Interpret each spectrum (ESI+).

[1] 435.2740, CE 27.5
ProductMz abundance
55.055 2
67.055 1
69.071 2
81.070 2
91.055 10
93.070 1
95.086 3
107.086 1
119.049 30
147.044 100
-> The ion is C25H39O6+. Confidence 1.00.
Peak assignments: m/z 91.055 C7H7+; m/z 119.049 C8H7O+; m/z 147.044 C9H7O2+

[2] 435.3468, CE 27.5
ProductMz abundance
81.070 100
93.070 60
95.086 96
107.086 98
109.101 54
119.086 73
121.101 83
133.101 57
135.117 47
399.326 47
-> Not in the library, but it fragments like Panaxatriol (CC1(C)CCCC(C)(C2CCC3(C)C2C(O)CC2C4(C)CCC(O)C(C)(C)C4C(O)CC23C)O1) offset by -42.0470 = -C3H6. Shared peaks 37, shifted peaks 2. Ion C27H47O4+, neutral C27H46O4.
Peak assignments: m/z 81.070 C6H9+; m/z 93.070 C7H9+; m/z 95.086 C7H11+; m/z 107.086 C8H11+; m/z 109.101 C8H13+; m/z 119.086 C9H11+; m/z 121.101 C9H13+; m/z 133.101 C10H13+; m/z 135.117 C10H15+

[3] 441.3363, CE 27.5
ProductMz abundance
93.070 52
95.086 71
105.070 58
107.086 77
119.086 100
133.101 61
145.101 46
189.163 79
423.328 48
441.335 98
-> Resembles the [M+H-H2O]+ spectrum of Asiatic Acid (CC1CCC2(C(=O)O)CCC3(C)C(=CCC4C5(C)CC(O)C(O)C(C)(CO)C5CCC43C)C2C1C, m/z 471.3469); the precursor differs by -CH2O. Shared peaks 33, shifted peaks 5. Ion formula C29H45O3+. The formula is firmer than the structure.
Peak assignments: m/z 93.070 C7H9+; m/z 95.086 C7H11+; m/z 105.070 C8H9+; m/z 107.086 C8H11+; m/z 119.086 C9H11+; m/z 133.101 C10H13+; m/z 145.101 C11H13+; m/z 189.163 C14H21+; m/z 441.335 C29H45O3+ precursor

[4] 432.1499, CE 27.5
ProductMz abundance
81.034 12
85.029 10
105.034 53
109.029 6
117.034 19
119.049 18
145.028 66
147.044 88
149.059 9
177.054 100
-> Ion C18H26NO11+, likely [M+NH4]+ of C18H22O11; structure open. Confidence 0.94.
Peak assignments: m/z 81.034 C5H5O+; m/z 85.029 C4H5O2+; m/z 105.034 C7H5O+; m/z 109.029 C6H5O2+; m/z 117.034 C8H5O+; m/z 119.049 C8H7O+; m/z 145.028 C9H5O2+; m/z 147.044 C9H7O2+; m/z 149.059 C9H9O2+; m/z 177.054 C10H9O3+

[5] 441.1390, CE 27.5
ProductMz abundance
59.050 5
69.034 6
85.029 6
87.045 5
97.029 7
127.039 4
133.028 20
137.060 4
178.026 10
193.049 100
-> Ion C20H25O11+, likely [M+H]+ of C20H24O11; structure open. Class: Coumarins and derivatives. Confidence 0.99.
Peak assignments: m/z 59.050 C3H7O+; m/z 69.034 C4H5O+; m/z 85.029 C4H5O2+; m/z 87.045 C4H7O2+; m/z 97.029 C5H5O2+; m/z 133.028 C8H5O2+; m/z 137.060 C8H9O2+; m/z 193.049 C10H9O4+

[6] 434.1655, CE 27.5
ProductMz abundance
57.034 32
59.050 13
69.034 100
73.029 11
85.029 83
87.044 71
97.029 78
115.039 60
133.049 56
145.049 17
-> Ion C18H28NO11+, likely [M+NH4]+ of C18H24O11; structure open. Class: Organooxygen compounds. Confidence 0.95.
Chance of each structure for C18H24O11 [M+NH4]+: O=C(OC1OC(COC2OCC(O)C(O)C2O)C(O)C(O)C1O)c1ccccc1 (0.49); Paeonicluside, O=Cc1ccccc1OC1OC(COC2OCC(O)C(O)C2O)C(O)C(O)C1O (0.07); none of these (0.44)
Peak assignments: m/z 57.034 C3H5O+; m/z 59.050 C3H7O+; m/z 69.034 C4H5O+; m/z 73.029 C3H5O2+; m/z 85.029 C4H5O2+; m/z 87.044 C4H7O2+; m/z 97.029 C5H5O2+; m/z 115.039 C5H7O3+; m/z 133.049 C5H9O4+; m/z 145.049 C6H9O4+

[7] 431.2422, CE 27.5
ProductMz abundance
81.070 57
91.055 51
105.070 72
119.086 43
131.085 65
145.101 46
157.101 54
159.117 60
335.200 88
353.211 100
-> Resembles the [M+H]+ spectrum of Strophanthidinic Acid Lactone Acetate (CC(=O)OC1CCC23C(=O)OC45CCC(C6=CC(=O)OC6)C4(C)CCC2C5CCC3(O)C1, m/z 445.2221); the precursor differs by +H2 -O. 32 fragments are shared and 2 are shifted. So [M+H]+ of C25H34O6. The scaffold is a hypothesis.
Peak assignments: m/z 81.070 C6H9+; m/z 91.055 C7H7+; m/z 105.070 C8H9+; m/z 119.086 C9H11+; m/z 131.085 C10H11+; m/z 145.101 C11H13+; m/z 157.101 C12H13+; m/z 159.117 C12H15+

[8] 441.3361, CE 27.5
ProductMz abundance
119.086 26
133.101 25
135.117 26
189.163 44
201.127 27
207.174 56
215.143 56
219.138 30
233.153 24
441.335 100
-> Ion C29H45O3+, likely [M+H]+ of C29H44O3; structure open. Confidence 0.79.
Peak assignments: m/z 119.086 C9H11+; m/z 133.101 C10H13+; m/z 135.117 C10H15+; m/z 189.163 C14H21+; m/z 201.127 C14H17O+; m/z 207.174 C14H23O+; m/z 215.143 C15H19O+; m/z 219.138 C14H19O2+; m/z 233.153 C15H21O2+; m/z 441.335 C29H45O3+ precursor

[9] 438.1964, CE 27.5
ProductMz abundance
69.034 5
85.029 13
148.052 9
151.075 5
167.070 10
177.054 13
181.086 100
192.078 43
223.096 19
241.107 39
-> Ion C18H32NO11+, likely [M+NH4]+ of C18H28O11; structure open. Confidence 0.98.
Peak assignments: m/z 69.034 C4H5O+; m/z 85.029 C4H5O2+; m/z 151.075 C9H11O2+; m/z 167.070 C9H11O3+; m/z 177.054 C10H9O3+; m/z 181.086 C10H13O3+; m/z 192.078 C11H12O3+•; m/z 223.096 C12H15O4+; m/z 241.107 C12H17O5+

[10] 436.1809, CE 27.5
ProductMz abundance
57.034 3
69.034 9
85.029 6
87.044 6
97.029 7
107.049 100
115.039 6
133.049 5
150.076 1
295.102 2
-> Ion C18H30NO11+, likely [M+NH4]+ of C18H26O11; structure open. Confidence 1.00.
Chance of each structure for C18H26O11 [M+NH4]+: OCc1ccccc1OC1OC(COC2OCC(O)(CO)C2O)C(O)C(O)C1O (0.07); OCc1ccc(OC2OC(COC3OCC(O)(CO)C3O)C(O)C(O)C2O)cc1 (0.07); OCC1(O)COC(OCC2OC(OCc3ccc(O)cc3)C(O)C(O)C2O)C1O (0.06); OCC1OC(OCc2ccc(O)cc2)C(O)C(O)C1(O)C1OCC(O)(CO)C1O (0.04); none of these (0.76)
Peak assignments: m/z 69.034 C4H5O+; m/z 85.029 C4H5O2+; m/z 87.044 C4H7O2+; m/z 97.029 C5H5O2+; m/z 107.049 C7H7O+; m/z 115.039 C5H7O3+; m/z 133.049 C5H9O4+

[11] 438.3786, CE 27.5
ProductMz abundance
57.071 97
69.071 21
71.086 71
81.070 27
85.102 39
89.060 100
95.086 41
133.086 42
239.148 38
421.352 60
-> Ion C23H52NO6+, likely [M+NH4]+ of C23H48O6; structure open. Class: Organooxygen compounds. Confidence 0.95.
Chance of each structure for C23H48O6 [M+NH4]+: 2-[2-[2-[2-(2-tridecoxyethoxy)ethoxy]ethoxy]ethoxy]ethanol, CCCCCCCCCCCCCOCCOCCOCCOCCOCCO (0.29); none of these (0.71)
Peak assignments: m/z 57.071 C4H9+; m/z 69.071 C5H9+; m/z 71.086 C5H11+; m/z 81.070 C6H9+; m/z 85.102 C6H13+; m/z 95.086 C7H11+; m/z 239.148 C10H23O6+; m/z 421.352 C23H49O6+

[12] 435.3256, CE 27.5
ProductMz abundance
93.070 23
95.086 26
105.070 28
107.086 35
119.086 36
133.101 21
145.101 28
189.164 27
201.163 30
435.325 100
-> The ion is C30H43O2+. Class: Prenol lipids. Confidence 1.00.
Peak assignments: m/z 93.070 C7H9+; m/z 95.086 C7H11+; m/z 105.070 C8H9+; m/z 107.086 C8H11+; m/z 119.086 C9H11+; m/z 133.101 C10H13+; m/z 145.101 C11H13+; m/z 189.164 C14H21+; m/z 201.163 C15H21+; m/z 435.325 C30H43O2+ precursor

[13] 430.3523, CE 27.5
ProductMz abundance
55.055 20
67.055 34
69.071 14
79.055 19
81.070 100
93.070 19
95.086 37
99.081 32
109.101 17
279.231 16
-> Ion C24H48NO5+, likely [M+NH4]+ of C24H44O5; structure open. Confidence 0.95.
Peak assignments: m/z 55.055 C4H7+; m/z 67.055 C5H7+; m/z 69.071 C5H9+; m/z 79.055 C6H7+; m/z 81.070 C6H9+; m/z 93.070 C7H9+; m/z 95.086 C7H11+; m/z 99.081 C6H11O+; m/z 109.101 C8H13+

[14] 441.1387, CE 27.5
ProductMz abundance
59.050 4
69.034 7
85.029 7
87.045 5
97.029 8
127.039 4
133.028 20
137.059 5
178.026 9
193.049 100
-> Ion C20H25O11+, likely [M+H]+ of C20H24O11; structure open. Class: Coumarins and derivatives. Confidence 0.99.
Peak assignments: m/z 59.050 C3H7O+; m/z 69.034 C4H5O+; m/z 85.029 C4H5O2+; m/z 87.045 C4H7O2+; m/z 97.029 C5H5O2+; m/z 127.039 C6H7O3+; m/z 133.028 C8H5O2+; m/z 137.059 C8H9O2+; m/z 193.049 C10H9O4+

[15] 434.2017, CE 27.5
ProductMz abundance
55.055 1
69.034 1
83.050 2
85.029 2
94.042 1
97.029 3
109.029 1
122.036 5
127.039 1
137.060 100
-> Ion C19H32NO10+, likely [M+NH4]+ of C19H28O10; structure open. Confidence 0.99.
Peak assignments: m/z 137.060 C8H9O2+

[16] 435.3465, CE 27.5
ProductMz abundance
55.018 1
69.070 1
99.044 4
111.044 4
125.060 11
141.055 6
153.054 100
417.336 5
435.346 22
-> The ion is C27H47O4+. Confidence 1.00.
Peak assignments: m/z 99.044 C5H7O2+; m/z 125.060 C7H9O2+; m/z 141.055 C7H9O3+; m/z 153.054 C8H9O3+; m/z 417.336 C27H45O3+; m/z 435.346 C27H47O4+ precursor

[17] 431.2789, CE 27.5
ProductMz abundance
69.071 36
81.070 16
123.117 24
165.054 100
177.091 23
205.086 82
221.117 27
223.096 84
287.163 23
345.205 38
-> Ion C26H39O5+, likely [M+H]+ of C26H38O5; structure open. Confidence 0.92.
Chance of each structure for C26H38O5 [M+H]+: CC(C)=CCC1(C)C(=O)C(C(=O)C(C)C)=C(O)C2=C1OC(C)(C)C1CCC(C)(O)C1C2 (0.20); C=C(C)C1CCC(C)(O)C1CC1=C(O)C(C)(CC=C(C)C)C(=O)C(C(=O)C(C)C)=C1O (0.13); C=C(C)C1CC(CC2=C(O)C(C)(CC=C(C)C)C(=O)C(C(=O)C(C)C)=C2O)C(C)(O)C1 (0.04); CCC(C)C(=O)C1C(=O)C2(CC=C(C)C)CC3C(CC(C(C)(C)O)C3(C)C)(C1=O)C2=O (0.03); none of these (0.60)
Peak assignments: m/z 69.071 C5H9+; m/z 81.070 C6H9+; m/z 123.117 C9H15+; m/z 165.054 C9H9O3+; m/z 177.091 C11H13O2+; m/z 205.086 C12H13O3+; m/z 221.117 C13H17O3+; m/z 223.096 C12H15O4+

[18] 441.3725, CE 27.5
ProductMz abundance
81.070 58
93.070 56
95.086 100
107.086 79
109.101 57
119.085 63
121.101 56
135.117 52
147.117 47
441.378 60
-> [M+H-2H2O]+ of Protopanaxatriol (C30H52O4); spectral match. C1C(O)C2C(C)(C)C(O)CCC2(C)C2CC(O)C3C(C(C)(O)CCC=C(C)C)CCC3(C)C12C. Belongs to Lipids and lipid-like molecules / Prenol lipids.
Peak assignments: m/z 81.070 C6H9+; m/z 93.070 C7H9+; m/z 95.086 C7H11+; m/z 107.086 C8H11+; m/z 109.101 C8H13+; m/z 119.085 C9H11+; m/z 121.101 C9H13+; m/z 135.117 C10H15+; m/z 147.117 C11H15+

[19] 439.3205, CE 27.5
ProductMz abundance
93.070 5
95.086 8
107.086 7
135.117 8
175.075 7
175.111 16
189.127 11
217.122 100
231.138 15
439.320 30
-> The ion is C29H43O3+. Confidence 1.00.
Peak assignments: m/z 93.070 C7H9+; m/z 95.086 C7H11+; m/z 107.086 C8H11+; m/z 135.117 C10H15+; m/z 175.075 C11H11O2+; m/z 175.111 C12H15O+; m/z 189.127 C13H17O+; m/z 217.122 C14H17O2+; m/z 231.138 C15H19O2+; m/z 439.320 C29H43O3+ precursor

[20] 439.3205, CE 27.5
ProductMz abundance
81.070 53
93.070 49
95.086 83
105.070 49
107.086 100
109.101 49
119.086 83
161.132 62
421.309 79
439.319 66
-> The ion is C29H43O3+. Confidence 1.00.
Peak assignments: m/z 81.070 C6H9+; m/z 93.070 C7H9+; m/z 95.086 C7H11+; m/z 105.070 C8H9+; m/z 107.086 C8H11+; m/z 109.101 C8H13+; m/z 119.086 C9H11+; m/z 161.132 C12H17+; m/z 439.319 C29H43O3+ precursor

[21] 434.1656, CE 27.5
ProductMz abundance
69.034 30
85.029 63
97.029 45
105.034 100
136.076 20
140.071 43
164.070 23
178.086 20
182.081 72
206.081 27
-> The ion is C18H28NO11+. Confidence 0.96.
Peak assignments: m/z 69.034 C4H5O+; m/z 85.029 C4H5O2+; m/z 97.029 C5H5O2+; m/z 105.034 C7H5O+; m/z 164.070 C9H10NO2+; m/z 178.086 C10H12NO2+; m/z 182.081 C9H12NO3+; m/z 206.081 C11H12NO3+

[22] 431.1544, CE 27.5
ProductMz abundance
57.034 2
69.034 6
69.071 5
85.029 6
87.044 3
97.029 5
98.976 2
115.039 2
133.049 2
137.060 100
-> Ion C19H27O11+, likely [M+H]+ of C19H26O11; structure open. Class: Organooxygen compounds. Confidence 0.94.
Chance of each structure for C19H26O11 [M+H]+: CC(=O)c1ccc(OC2OC(COC3OCC(O)(CO)C3O)C(O)C(O)C2O)cc1 (0.29); Bungeiside C, CC(=O)c1ccc(OC2OC(COC3OCC(O)C(O)C3O)C(O)C(O)C2O)cc1 (0.05); none of these (0.66)
Peak assignments: m/z 69.034 C4H5O+; m/z 69.071 C5H9+; m/z 85.029 C4H5O2+; m/z 97.029 C5H5O2+; m/z 137.060 C8H9O2+

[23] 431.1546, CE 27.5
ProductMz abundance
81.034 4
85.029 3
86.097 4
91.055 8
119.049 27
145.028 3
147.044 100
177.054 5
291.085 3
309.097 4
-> Ion C19H27O11+, likely [M+H]+ of C19H26O11; structure open. Class: Fatty Acyls. Confidence 0.98.
Chance of each structure for C19H26O11 [M+H]+: O=C(C=Cc1ccc(O)cc1)OCC1OC(OCC(O)C(O)CO)C(O)C(O)C1O (in silico) (0.13); none of these (0.87)
Peak assignments: m/z 91.055 C7H7+; m/z 119.049 C8H7O+; m/z 147.044 C9H7O2+; m/z 177.054 C10H9O3+

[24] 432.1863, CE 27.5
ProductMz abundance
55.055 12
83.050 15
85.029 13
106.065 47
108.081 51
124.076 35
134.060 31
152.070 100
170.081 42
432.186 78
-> The ion is C19H30NO10+. Confidence 1.00.
Peak assignments: m/z 55.055 C4H7+; m/z 83.050 C5H7O+; m/z 85.029 C4H5O2+; m/z 106.065 C7H8N+; m/z 108.081 C7H10N+; m/z 124.076 C7H10NO+; m/z 134.060 C8H8NO+; m/z 152.070 C8H10NO2+; m/z 170.081 C8H12NO3+; m/z 432.186 C19H30NO10+ precursor

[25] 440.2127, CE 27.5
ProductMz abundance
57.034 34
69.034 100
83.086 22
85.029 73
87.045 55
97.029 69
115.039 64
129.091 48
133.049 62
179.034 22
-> Ion C18H34NO11+, likely [M+NH4]+ of C18H30O11; structure open. Confidence 0.97.
Peak assignments: m/z 57.034 C3H5O+; m/z 69.034 C4H5O+; m/z 83.086 C6H11+; m/z 85.029 C4H5O2+; m/z 87.045 C4H7O2+; m/z 97.029 C5H5O2+; m/z 115.039 C5H7O3+; m/z 129.091 C7H13O2+; m/z 133.049 C5H9O4+; m/z 179.034 C9H7O4+

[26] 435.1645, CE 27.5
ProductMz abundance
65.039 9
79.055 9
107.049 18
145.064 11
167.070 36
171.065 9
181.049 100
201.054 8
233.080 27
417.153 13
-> Ion C22H27O9+, likely [M+H]+ of C22H26O9; structure open. Class: Furanoid lignans. Confidence 0.99.
Chance of each structure for C22H26O9 [M+H]+: Ciwujiatone, COc1cc(C(=O)C2COC(c3cc(OC)c(O)c(OC)c3)C2CO)cc(OC)c1O (0.45); none of these (0.55)
Peak assignments: m/z 65.039 C5H5+; m/z 79.055 C6H7+; m/z 107.049 C7H7O+; m/z 145.064 C10H9O+; m/z 167.070 C9H11O3+; m/z 171.065 C8H11O4+; m/z 181.049 C9H9O4+; m/z 201.054 C12H9O3+; m/z 233.080 C13H13O4+; m/z 417.153 C22H25O8+

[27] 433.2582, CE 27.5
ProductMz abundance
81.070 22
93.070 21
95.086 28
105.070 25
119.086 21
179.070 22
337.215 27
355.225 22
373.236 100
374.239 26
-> Level 3: related to the [M+H-H2O]+ ion of Blinin, CC(=O)OCC12CCC(C)C(C)(CCC3=CC(=O)OC3)C1CC(O)C=C2CO, with +C3H6O (+58.0419 Da). 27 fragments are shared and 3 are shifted. That gives C25H37O6+. The scaffold is a hypothesis.
Peak assignments: m/z 81.070 C6H9+; m/z 93.070 C7H9+; m/z 95.086 C7H11+; m/z 105.070 C8H9+; m/z 119.086 C9H11+; m/z 337.215 C23H29O2+; m/z 373.236 C23H33O4+

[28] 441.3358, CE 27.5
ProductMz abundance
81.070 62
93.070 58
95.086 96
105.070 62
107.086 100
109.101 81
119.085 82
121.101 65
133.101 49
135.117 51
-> The ion is C29H45O3+. Confidence 1.00.
Peak assignments: m/z 81.070 C6H9+; m/z 93.070 C7H9+; m/z 95.086 C7H11+; m/z 105.070 C8H9+; m/z 107.086 C8H11+; m/z 109.101 C8H13+; m/z 119.085 C9H11+; m/z 121.101 C9H13+; m/z 133.101 C10H13+; m/z 135.117 C10H15+

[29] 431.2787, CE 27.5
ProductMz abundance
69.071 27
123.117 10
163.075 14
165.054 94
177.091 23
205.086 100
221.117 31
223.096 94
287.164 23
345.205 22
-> The ion is C26H39O5+. Confidence 0.99.
Peak assignments: m/z 69.071 C5H9+; m/z 123.117 C9H15+; m/z 163.075 C10H11O2+; m/z 165.054 C9H9O3+; m/z 177.091 C11H13O2+; m/z 205.086 C12H13O3+; m/z 221.117 C13H17O3+; m/z 223.096 C12H15O4+; m/z 287.164 C18H23O3+

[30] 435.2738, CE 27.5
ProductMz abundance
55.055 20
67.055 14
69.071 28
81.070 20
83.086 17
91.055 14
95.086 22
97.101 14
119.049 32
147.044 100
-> Ion C25H39O6+, likely [M+H]+ of C25H38O6; structure open. Confidence 0.97.
Peak assignments: m/z 55.055 C4H7+; m/z 67.055 C5H7+; m/z 69.071 C5H9+; m/z 81.070 C6H9+; m/z 83.086 C6H11+; m/z 91.055 C7H7+; m/z 95.086 C7H11+; m/z 97.101 C7H13+; m/z 119.049 C8H7O+; m/z 147.044 C9H7O2+

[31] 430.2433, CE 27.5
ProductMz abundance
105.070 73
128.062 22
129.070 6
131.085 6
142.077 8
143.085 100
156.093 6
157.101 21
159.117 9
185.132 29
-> Tentative composition C21H36NO8+. Confidence 0.59.
Peak assignments: m/z 105.070 C8H9+; m/z 128.062 C10H8+•; m/z 129.070 C10H9+; m/z 131.085 C10H11+; m/z 143.085 C11H11+; m/z 157.101 C12H13+; m/z 159.117 C12H15+; m/z 185.132 C14H17+

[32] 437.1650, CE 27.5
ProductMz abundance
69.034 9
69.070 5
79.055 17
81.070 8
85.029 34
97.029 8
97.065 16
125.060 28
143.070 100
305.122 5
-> Level 3: related to the [M+H]+ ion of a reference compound, Cc1occc(=O)c1OC1OC(COC2OCC(O)(CO)C2O)C(O)C(O)C1O, with +CH4 (+16.0313 Da). 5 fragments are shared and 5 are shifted. Likely C18H28O12, observed as [M+H]+. Treat the relationship as a lead only.
Peak assignments: m/z 69.034 C4H5O+; m/z 69.070 C5H9+; m/z 85.029 C4H5O2+; m/z 97.029 C5H5O2+; m/z 97.065 C6H9O+; m/z 125.060 C7H9O2+; m/z 143.070 C7H11O3+

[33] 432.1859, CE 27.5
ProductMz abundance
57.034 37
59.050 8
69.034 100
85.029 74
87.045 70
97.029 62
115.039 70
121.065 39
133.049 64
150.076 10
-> Ion C19H30NO10+, likely [M+NH4]+ of C19H26O10; structure open. Confidence 0.96.
Chance of each structure for C19H26O10 [M+NH4]+: C=Cc1ccc(OC2OC(COC3OCC(O)(CO)C3O)C(O)C(O)C2O)cc1 (0.51); none of these (0.49)
Peak assignments: m/z 57.034 C3H5O+; m/z 59.050 C3H7O+; m/z 69.034 C4H5O+; m/z 85.029 C4H5O2+; m/z 87.045 C4H7O2+; m/z 97.029 C5H5O2+; m/z 115.039 C5H7O3+; m/z 121.065 C8H9O+; m/z 133.049 C5H9O4+; m/z 150.076 C5H12NO4+

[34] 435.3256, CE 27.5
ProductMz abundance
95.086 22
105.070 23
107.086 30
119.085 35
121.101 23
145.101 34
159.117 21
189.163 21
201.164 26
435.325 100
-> The ion is C30H43O2+. Confidence 1.00.
Peak assignments: m/z 95.086 C7H11+; m/z 105.070 C8H9+; m/z 107.086 C8H11+; m/z 119.085 C9H11+; m/z 121.101 C9H13+; m/z 145.101 C11H13+; m/z 159.117 C12H15+; m/z 189.163 C14H21+; m/z 201.164 C15H21+; m/z 435.325 C30H43O2+ precursor

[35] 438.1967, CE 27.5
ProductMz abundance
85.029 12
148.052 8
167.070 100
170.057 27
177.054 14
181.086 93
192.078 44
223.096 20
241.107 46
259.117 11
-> Ion C18H32NO11+, likely [M+NH4]+ of C18H28O11; structure open. Confidence 0.95.
Peak assignments: m/z 85.029 C4H5O2+; m/z 167.070 C9H11O3+; m/z 170.057 C8H10O4+•; m/z 177.054 C10H9O3+; m/z 181.086 C10H13O3+; m/z 192.078 C11H12O3+•; m/z 223.096 C12H15O4+; m/z 241.107 C12H17O5+; m/z 259.117 C12H19O6+

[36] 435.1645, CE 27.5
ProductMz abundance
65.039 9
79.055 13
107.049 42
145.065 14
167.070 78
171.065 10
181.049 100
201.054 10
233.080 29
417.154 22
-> Ion C22H27O9+, likely [M+H]+ of C22H26O9; structure open. Class: Furanoid lignans. Confidence 0.98.
Chance of each structure for C22H26O9 [M+H]+: Ciwujiatone, COc1cc(C(=O)C2COC(c3cc(OC)c(O)c(OC)c3)C2CO)cc(OC)c1O (0.45); none of these (0.55)
Peak assignments: m/z 65.039 C5H5+; m/z 79.055 C6H7+; m/z 107.049 C7H7O+; m/z 145.065 C10H9O+; m/z 167.070 C9H11O3+; m/z 171.065 C8H11O4+; m/z 181.049 C9H9O4+; m/z 201.054 C12H9O3+; m/z 233.080 C13H13O4+; m/z 417.154 C22H25O8+

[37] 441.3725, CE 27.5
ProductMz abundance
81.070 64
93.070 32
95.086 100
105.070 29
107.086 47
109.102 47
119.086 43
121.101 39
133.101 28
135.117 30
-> The ion is C30H49O2+. Class: Prenol lipids. Confidence 1.00.
Chance of each structure for C30H48O2 [M+H]+: allobetulone, CC1(C)CCC23CCC4(C)C(CCC5C6(C)CCC(=O)C(C)(C)C6CCC54C)C2C1OC3 (0.08); Betulinaldehyde, C=C(C)C1CCC2(C=O)CCC3(C)C(CCC4C5(C)CCC(O)C(C)(C)C5CCC43C)C12 (0.04); CC1(C)CCC23CCC4(C)C(CCC5C6(C)C(=O)CCC(C)(C)C6CCC54C)C2C1OC3 (0.04); C=C(C=O)C1CCC2(C)CCC3(C)C(CCC4C5(C)CCC(O)C(C)(C)C5CCC43C)C12 (0.03); none of these (0.81)
Peak assignments: m/z 81.070 C6H9+; m/z 93.070 C7H9+; m/z 95.086 C7H11+; m/z 105.070 C8H9+; m/z 107.086 C8H11+; m/z 109.102 C8H13+; m/z 119.086 C9H11+; m/z 121.101 C9H13+; m/z 133.101 C10H13+; m/z 135.117 C10H15+

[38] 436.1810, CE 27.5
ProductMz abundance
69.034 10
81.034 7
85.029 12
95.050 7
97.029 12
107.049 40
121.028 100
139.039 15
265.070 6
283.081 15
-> Ion C18H30NO11+, likely [M+NH4]+ of C18H26O11; structure open. Confidence 0.99.
Peak assignments: m/z 69.034 C4H5O+; m/z 81.034 C5H5O+; m/z 85.029 C4H5O2+; m/z 95.050 C6H7O+; m/z 97.029 C5H5O2+; m/z 107.049 C7H7O+; m/z 121.028 C7H5O2+; m/z 139.039 C7H7O3+

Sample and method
Species named by the depositors: Crataegus pinnatifida
Mass spectrometer: Q Exactive
Data set: Reference metabolome of Crataegus pinnatifida, several tissues, redundant spectra removed
